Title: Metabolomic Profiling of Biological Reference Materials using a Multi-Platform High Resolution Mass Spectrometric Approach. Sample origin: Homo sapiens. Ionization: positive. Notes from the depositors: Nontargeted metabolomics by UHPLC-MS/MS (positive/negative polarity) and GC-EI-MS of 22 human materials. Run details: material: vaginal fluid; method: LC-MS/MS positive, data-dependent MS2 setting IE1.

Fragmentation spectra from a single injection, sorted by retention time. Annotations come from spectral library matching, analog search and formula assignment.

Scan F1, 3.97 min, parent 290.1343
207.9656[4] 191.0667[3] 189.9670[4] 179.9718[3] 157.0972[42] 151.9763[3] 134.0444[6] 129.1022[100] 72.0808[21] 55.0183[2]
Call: Main product ions: 157.0972 C7H13N2O2+, 129.1022 C6H13N2O+. Ion C11H20N3O6+, likely [M+H]+ of C11H19N3O6; structure open.
Structure candidates for C11H19N3O6 [M+H]+, most likely first: Val-Gly-Asp, CC(C)C(N)C(=O)NCC(=O)NC(CC(=O)O)C(=O)O 50% | not listed 50%

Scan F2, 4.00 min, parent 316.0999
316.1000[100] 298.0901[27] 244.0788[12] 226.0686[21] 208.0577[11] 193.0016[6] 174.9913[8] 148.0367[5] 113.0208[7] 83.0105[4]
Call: The precursor loses H2O (water) to 298.0901. Formula C11H19NO8, ion [M+Na]+. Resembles N-Acetylmuramic Acid (OC1C(CO)OC(O)C(NC(C)=O)C1OC(C)C(=O)O) but not peak for peak; possibly an isomer. Compound class: Organooxygen compounds.

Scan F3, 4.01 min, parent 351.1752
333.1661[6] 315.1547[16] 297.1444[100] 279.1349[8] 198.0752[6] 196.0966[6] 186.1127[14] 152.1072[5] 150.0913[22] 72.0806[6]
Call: Main product ions: 297.1444 C14H21N2O5+, 150.0913 C9H12NO+. Ion C14H27N2O8+, likely [M+H]+ of C14H26N2O8; structure open. Likely class: Carboxylic acids and derivatives.

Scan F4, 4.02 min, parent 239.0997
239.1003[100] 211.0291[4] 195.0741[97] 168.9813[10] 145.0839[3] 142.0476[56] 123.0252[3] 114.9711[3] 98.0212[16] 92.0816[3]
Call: Fragments: 195.0741 C7H12N2NaO3+, 142.0476 C4H9NNaO3+, 98.0212 C2H5NNaO2+. Ion C9H16N2NaO4+, likely [M+Na]+ of C9H16N2O4; structure open. Likely class: Carboxylic acids and derivatives.
Structure candidates for C9H16N2O4 [M+Na]+, most likely first: H-thr-pro-oh, CC(O)C(N)C(=O)N1CCCC1C(=O)O 44% | prolylthreonine, CC(O)C(NC(=O)C1CCCN1)C(=O)O 7% | not listed 49%

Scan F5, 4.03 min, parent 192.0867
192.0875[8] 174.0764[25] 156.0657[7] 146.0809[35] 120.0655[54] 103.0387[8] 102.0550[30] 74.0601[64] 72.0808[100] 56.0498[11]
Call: Assigned ions: 174.0764 C7H12NO4+, 146.0809 C6H12NO3+, 120.0655 C4H10NO3+, 102.0550 C4H8NO2+, 74.0601 C3H8NO+, 72.0808 C4H10N+. Ion C7H14NO5+, likely [M+H]+ of C7H13NO5; structure open. Likely class: Carboxylic acids and derivatives.
Structure candidates for C7H13NO5 [M+H]+, most likely first: N-lactoylthreonine, CC(O)C(=O)NC(C(=O)O)C(C)O 17% | not listed 83%

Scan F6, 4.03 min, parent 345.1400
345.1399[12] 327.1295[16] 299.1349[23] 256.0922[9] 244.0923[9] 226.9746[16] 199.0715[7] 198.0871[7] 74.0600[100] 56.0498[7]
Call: Peaks explained: 327.1295 C13H19N4O6+, 299.1349 C12H19N4O5+, 256.0922 C10H14N3O5+, 74.0600 C3H8NO+. The ion is C13H21N4O7+.

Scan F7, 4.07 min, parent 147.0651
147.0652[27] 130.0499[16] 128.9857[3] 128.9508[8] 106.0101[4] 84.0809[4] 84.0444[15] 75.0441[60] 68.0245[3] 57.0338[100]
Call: Fragments: 75.0441 C3H7O2+, 57.0338 C3H5O+. The ion is C6H11O4+.

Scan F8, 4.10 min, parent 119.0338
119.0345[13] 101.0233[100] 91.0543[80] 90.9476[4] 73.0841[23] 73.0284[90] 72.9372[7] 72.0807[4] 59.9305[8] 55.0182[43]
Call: Fragment formulas: 101.0233 C4H5O3+, 73.0284 C3H5O2+, 55.0182 C3H3O+. Ion C4H7O4+, likely [M+H]+ of C4H6O4; structure open.
Structure candidates for C4H6O4 [M+H]+, most likely first: Succinic acid, O=C(O)CCC(=O)O 11% | Methylmalonic acid, CC(C(=O)O)C(=O)O 4% | not listed 85%

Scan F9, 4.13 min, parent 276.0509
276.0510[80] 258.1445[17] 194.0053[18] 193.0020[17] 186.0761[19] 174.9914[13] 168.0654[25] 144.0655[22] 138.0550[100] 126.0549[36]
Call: Ion C8H15NNaO6S+, likely [M+Na]+ of C8H15NO6S; structure open. Likely class: Carboxylic acids and derivatives. Another ion of the same compound would help confirm this.

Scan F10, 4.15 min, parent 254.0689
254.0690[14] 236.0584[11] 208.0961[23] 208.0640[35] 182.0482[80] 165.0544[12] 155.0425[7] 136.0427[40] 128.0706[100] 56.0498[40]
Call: Fragment formulas: 182.0482 C5H12NO4S+, 128.0706 C6H10NO2+. Ion C8H16NO6S+, likely [M+H]+ of C8H15NO6S; structure open. Likely class: Carboxylic acids and derivatives.
Structure candidates for C8H15NO6S [M+H]+, most likely first: CC(O)C(=O)NC(CCS(C)(=O)=O)C(=O)O (in silico) 21% | not listed 79%

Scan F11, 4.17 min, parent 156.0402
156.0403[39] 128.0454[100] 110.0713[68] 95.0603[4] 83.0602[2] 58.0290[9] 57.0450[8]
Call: Peaks explained: 128.0454 C4H6N3O2+, 58.0290 C2H4NO+, 57.0450 C2H5N2+. Ion C5H6N3O3+, likely [M+H]+ of C5H5N3O3; structure open.

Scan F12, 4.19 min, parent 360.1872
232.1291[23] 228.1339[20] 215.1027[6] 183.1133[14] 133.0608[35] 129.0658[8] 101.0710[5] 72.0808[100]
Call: Ion C14H26N5O6+, likely [M+H]+ of C14H25N5O6; structure open.
